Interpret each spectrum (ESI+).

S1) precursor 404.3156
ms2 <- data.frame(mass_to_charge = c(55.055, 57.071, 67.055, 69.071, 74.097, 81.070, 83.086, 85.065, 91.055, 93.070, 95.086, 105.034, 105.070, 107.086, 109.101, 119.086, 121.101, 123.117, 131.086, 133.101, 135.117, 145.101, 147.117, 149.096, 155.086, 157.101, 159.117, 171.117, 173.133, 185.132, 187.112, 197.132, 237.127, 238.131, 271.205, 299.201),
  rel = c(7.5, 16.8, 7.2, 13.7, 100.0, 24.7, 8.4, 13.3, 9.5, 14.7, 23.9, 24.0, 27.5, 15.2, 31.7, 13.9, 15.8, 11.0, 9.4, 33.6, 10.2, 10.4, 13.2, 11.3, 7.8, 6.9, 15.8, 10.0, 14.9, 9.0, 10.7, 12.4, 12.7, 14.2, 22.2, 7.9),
  ann = c("C4H7+", "C4H9+", "C5H7+", "C5H9+", "C4H12N+", "C6H9+", "C6H11+", "C5H9O+", "C7H7+", "C7H9+", "C7H11+", "C7H5O+", "C8H9+", "C8H11+", "C8H13+", "C9H11+", NA, "C9H15+", "C10H11+", NA, "C10H15+", "C11H13+", "C11H15+", "C10H13O+", "C12H11+", "C12H13+", "C12H15+", "C13H15+", "C13H17+", "C14H17+", "C13H15O+", "C15H17+", NA, NA, "C19H27O+ (C6H15NO2 lost)", NA))
What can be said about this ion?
The ion is C25H42NO3+. Eluted at 9.7 min.

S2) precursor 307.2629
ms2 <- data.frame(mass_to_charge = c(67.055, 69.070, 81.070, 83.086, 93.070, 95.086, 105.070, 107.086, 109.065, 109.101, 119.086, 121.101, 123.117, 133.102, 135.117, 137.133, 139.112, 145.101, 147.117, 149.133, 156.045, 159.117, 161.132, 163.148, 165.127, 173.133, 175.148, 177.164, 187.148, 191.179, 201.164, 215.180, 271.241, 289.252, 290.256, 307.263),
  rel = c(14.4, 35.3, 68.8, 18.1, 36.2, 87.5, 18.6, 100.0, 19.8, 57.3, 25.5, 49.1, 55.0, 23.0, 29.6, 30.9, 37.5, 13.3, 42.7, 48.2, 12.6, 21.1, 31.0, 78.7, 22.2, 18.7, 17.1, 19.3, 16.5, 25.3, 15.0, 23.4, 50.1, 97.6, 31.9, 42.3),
  ann = c("C5H7+", "C5H9+", "C6H9+", "C6H11+", "C7H9+", "C7H11+", "C8H9+", "C8H11+", "C7H9O+ (C13H26O lost)", "C8H13+ (C12H22O2 lost)", "C9H11+ (C11H24O2 lost)", NA, "C9H15+ (C11H20O2 lost)", NA, "C10H15+ (C10H20O2 lost)", "C10H17+ (C10H18O2 lost)", "C9H15O+ (C11H20O lost)", "C11H13+ (C9H22O2 lost)", "C11H15+ (C9H20O2 lost)", "C11H17+ (C9H18O2 lost)", NA, "C12H15+ (C8H20O2 lost)", "C12H17+ (C8H18O2 lost)", "C12H19+ (C8H16O2 lost)", "C11H17O+ (C9H18O lost)", NA, "C13H19+ (C7H16O2 lost)", "C13H21+ (C7H14O2 lost)", NA, "C14H23+ (C6H12O2 lost)", NA, NA, NA, "C20H33O+ (H2O lost)", NA, "C20H35O2+ precursor"))
Which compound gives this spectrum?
The ion is C20H35O2+. Eluted at 10.0 min.

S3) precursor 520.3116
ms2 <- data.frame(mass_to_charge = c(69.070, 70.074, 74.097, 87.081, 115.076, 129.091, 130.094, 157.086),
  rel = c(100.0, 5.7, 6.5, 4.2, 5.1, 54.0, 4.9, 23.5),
  ann = c("C5H9+", NA, NA, "C5H11O+", "C6H11O2+", "C7H13O2+", NA, "C8H13O3+"))
Annotation?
C25H46NO10+; most likely C25H42O10 as [M+NH4]+. No structure assigned. Eluted at 9.8 min.
Structure candidates for C25H42O10 [M+NH4]+, most likely first: CCC(C)C(OC(C)=O)C(=O)OC(C(=O)OC(C(=O)OC(C(=O)O)C(C)C)C(C)CC)C(C)CC (in silico), p=0.10; other, p=0.90

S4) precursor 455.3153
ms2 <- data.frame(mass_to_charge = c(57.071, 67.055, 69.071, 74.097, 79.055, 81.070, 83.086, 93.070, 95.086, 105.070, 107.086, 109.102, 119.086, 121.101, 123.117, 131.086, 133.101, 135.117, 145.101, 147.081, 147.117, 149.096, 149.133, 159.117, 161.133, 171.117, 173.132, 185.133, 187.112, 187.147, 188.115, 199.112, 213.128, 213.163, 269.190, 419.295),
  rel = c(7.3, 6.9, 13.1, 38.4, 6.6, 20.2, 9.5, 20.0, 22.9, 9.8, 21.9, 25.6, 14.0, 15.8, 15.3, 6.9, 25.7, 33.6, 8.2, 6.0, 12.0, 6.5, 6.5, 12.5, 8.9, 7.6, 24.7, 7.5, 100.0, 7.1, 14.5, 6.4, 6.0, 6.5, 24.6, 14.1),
  ann = c("C4H9+", "C5H7+", "C5H9+", NA, "C6H7+", "C6H9+", "C6H11+", "C7H9+", "C7H11+", "C8H9+", "C8H11+", "C8H13+", "C9H11+", NA, "C9H15+", "C10H11+", NA, "C10H15+", "C11H13+", "C10H11O+", "C11H15+", "C10H13O+", "C11H17+", "C12H15+", "C12H17+", "C13H15+", "C13H17+", "C14H17+", "C13H15O+", NA, NA, "C14H15O+", "C15H17O+", "C16H21+", "C19H25O+ (C10H18O3 lost)", "C29H39O2+ (2 H2O lost)"))
Identity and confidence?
The ion is C29H43O4+. Eluted at 9.8 min.

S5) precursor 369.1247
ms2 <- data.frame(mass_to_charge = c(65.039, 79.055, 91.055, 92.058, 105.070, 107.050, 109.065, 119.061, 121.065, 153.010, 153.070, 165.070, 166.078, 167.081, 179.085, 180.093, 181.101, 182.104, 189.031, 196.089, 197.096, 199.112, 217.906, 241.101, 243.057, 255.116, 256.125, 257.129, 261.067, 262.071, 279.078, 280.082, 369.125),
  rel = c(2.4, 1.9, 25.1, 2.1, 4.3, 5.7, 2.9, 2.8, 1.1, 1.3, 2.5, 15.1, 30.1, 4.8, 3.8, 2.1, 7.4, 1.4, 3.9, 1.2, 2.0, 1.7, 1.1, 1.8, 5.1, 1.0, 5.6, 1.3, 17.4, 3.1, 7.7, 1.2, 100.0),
  ann = c("C5H5+", "C6H7+", "C7H7+", NA, "C8H9+", "C7H7O+", "C7H9O+", NA, NA, NA, "C12H9+", "C13H9+", "C13H10+•", NA, "C14H11+ (C7H11O4P lost)", NA, "C14H13+ (C7H9O4P lost)", NA, "C7H10O4P+ (C14H12 lost)", NA, "C14H13O+ (C7H9O3P lost)", "C14H15O+ (C7H7O3P lost)", NA, "C19H13+ (C2H9O4P lost)", NA, NA, "C20H16+•", NA, "C14H14O3P+ (C7H8O lost)", NA, "C14H16O4P+ (C7H6 lost)", NA, "C21H22O4P+ precursor"))
What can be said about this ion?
The ion is C21H22O4P+. Likely class: Organic phosphoric acids and derivatives. Eluted at 9.7 min.

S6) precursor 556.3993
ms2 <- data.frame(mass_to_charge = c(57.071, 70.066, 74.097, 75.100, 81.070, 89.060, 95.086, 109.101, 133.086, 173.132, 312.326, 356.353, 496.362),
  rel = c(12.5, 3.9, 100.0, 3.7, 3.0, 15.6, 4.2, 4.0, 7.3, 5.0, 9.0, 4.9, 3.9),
  ann = c("C4H9+", NA, NA, NA, NA, NA, "C7H11+", "C8H13+", NA, "C13H17+", NA, "C22H46NO2+", NA))
Identity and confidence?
The ion is C34H54NO5+. Eluted at 9.9 min.

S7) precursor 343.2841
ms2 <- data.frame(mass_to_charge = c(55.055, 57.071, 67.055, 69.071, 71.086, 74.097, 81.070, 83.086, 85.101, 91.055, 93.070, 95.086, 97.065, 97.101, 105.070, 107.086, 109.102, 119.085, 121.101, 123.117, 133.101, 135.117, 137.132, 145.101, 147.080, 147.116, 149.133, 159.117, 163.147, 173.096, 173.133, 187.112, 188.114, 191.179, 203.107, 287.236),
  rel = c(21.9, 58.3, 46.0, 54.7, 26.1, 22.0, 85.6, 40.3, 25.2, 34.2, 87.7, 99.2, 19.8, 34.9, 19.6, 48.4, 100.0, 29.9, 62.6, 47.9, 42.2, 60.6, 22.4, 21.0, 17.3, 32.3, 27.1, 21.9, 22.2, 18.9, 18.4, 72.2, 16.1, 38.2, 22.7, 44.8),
  ann = c("C4H7+", "C4H9+", "C5H7+", "C5H9+", "C5H11+", NA, "C6H9+", "C6H11+", "C6H13+", "C7H7+", "C7H9+", "C7H11+", "C6H9O+", "C7H13+", "C8H9+", "C8H11+", "C8H13+", "C9H11+", NA, "C9H15+", NA, "C10H15+", "C10H17+", "C11H13+ (C9H26O4 lost)", "C10H11O+ (C10H28O3 lost)", "C11H15+ (C9H24O4 lost)", "C11H17+ (C9H22O4 lost)", "C12H15+ (C8H24O4 lost)", NA, NA, "C13H17+ (C7H22O4 lost)", NA, NA, NA, NA, NA))
Which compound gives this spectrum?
C20H39O4+; most likely C20H38O4 as [M+H]+. No structure assigned. Eluted at 9.8 min.

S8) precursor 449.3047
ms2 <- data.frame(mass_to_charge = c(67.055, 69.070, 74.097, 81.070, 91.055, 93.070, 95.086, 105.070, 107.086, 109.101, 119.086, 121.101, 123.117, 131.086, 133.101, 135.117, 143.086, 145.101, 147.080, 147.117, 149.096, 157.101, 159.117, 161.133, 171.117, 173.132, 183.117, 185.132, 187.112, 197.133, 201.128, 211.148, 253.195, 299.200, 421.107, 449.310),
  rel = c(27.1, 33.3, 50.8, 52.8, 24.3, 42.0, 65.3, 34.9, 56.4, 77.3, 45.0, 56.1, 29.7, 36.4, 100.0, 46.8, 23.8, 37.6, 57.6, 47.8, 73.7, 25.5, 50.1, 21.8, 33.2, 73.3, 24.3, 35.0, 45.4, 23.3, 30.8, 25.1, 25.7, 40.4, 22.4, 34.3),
  ann = c("C5H7+", "C5H9+", NA, "C6H9+", "C7H7+", "C7H9+", "C7H11+", "C8H9+", "C8H11+", "C8H13+", "C9H11+", NA, "C9H15+", "C10H11+", NA, "C10H15+", "C11H11+", "C11H13+", "C10H11O+", "C11H15+", "C10H13O+", "C12H13+", "C12H15+", "C12H17+", "C13H15+", "C13H17+", "C14H15+", "C14H17+", "C13H15O+", "C15H17+", "C14H17O+", "C16H19+", "C19H25+ (C11H16O3 lost)", NA, NA, "C30H41O3+ precursor"))
What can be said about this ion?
The ion is C30H41O3+. Eluted at 9.8 min.

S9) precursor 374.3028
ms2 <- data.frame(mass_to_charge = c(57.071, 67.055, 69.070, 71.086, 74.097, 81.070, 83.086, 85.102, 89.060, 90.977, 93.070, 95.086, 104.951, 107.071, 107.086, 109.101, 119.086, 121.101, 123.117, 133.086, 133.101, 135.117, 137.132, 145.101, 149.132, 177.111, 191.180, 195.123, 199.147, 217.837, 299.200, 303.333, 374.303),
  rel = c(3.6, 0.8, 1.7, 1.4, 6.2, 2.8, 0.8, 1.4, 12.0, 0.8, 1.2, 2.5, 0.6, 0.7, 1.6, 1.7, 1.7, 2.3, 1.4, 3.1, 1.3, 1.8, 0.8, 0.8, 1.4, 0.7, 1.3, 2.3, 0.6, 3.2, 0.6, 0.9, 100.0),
  ann = c("C4H9+", "C5H7+", "C5H9+", "C5H11+", "C4H12N+", "C6H9+", "C6H11+", "C6H13+", NA, NA, "C7H9+", "C7H11+", NA, NA, "C8H11+", "C8H13+", "C9H11+", NA, "C9H15+", NA, NA, "C10H15+", NA, "C11H13+", "C11H17+", NA, "C14H23+ (C8H18NNaO2 lost)", NA, NA, NA, NA, NA, "C22H41NNaO2+ precursor"))
Annotation?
The ion is C22H41NNaO2+. This ion alone may not settle the call. Eluted at 10.0 min.

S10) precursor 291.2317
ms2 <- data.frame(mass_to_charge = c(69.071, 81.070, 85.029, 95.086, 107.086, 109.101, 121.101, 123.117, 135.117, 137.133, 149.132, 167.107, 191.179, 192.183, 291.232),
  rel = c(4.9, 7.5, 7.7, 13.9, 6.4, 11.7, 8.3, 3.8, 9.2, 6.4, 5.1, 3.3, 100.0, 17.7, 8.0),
  ann = c("C5H9+", "C6H9+", "C4H5O2+", "C7H11+ (C12H20O2 lost)", "C8H11+ (C11H20O2 lost)", "C8H13+ (C11H18O2 lost)", NA, NA, "C10H15+ (C9H16O2 lost)", "C10H17+ (C9H14O2 lost)", "C11H17+ (C8H14O2 lost)", NA, "C14H23+ (C5H8O2 lost)", NA, "C19H31O2+ precursor"))
What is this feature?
The ion is C19H31O2+. Eluted at 9.8 min.

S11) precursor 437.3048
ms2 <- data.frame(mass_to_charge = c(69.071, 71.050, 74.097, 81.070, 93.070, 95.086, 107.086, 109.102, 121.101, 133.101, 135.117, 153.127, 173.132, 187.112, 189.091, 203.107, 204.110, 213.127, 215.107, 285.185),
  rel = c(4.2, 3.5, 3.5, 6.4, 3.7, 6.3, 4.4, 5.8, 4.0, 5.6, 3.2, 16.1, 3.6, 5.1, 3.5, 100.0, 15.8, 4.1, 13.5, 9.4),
  ann = c("C5H9+", NA, NA, "C6H9+", NA, "C7H11+", "C8H11+", "C8H13+", NA, NA, NA, "C10H17O+", NA, "C13H15O+", NA, "C13H15O2+", NA, "C15H17O+", "C14H15O2+", "C19H25O2+ (C10H16O lost)"))
Identity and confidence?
Best ion formula, uncertain: C29H41O3+. Eluted at 9.7 min.

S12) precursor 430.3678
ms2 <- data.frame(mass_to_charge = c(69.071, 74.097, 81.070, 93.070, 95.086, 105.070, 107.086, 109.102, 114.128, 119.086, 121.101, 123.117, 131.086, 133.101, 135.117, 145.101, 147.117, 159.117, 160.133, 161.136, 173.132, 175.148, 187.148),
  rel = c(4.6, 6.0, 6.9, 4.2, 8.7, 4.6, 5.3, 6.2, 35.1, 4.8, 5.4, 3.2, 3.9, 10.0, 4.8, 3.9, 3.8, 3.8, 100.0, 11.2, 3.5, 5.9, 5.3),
  ann = c("C5H9+", "C4H12N+", "C6H9+", "C7H9+", "C7H11+", "C8H9+", "C8H11+", "C8H13+", "C7H16N+", "C9H11+", NA, NA, NA, NA, "C10H15+", NA, NA, NA, "C8H18NO2+", NA, NA, "C13H19+", "C14H19+"))
Best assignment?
C28H48NO2+; most likely C28H47NO2 as [M+H]+. No structure assigned. Eluted at 9.8 min.

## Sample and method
Source given for the study: environmental samples
Mass spectrometer: Q Exactive HF
Preparation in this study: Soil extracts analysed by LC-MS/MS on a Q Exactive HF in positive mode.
Setting: forest
Method: positive mode LC-MS/MS, Q Exactive HF
Material: forest soil
Title: Tuebingen Forest Soil Meta-Metabolome
Tags: Soil, Meta-Metabolome
Repository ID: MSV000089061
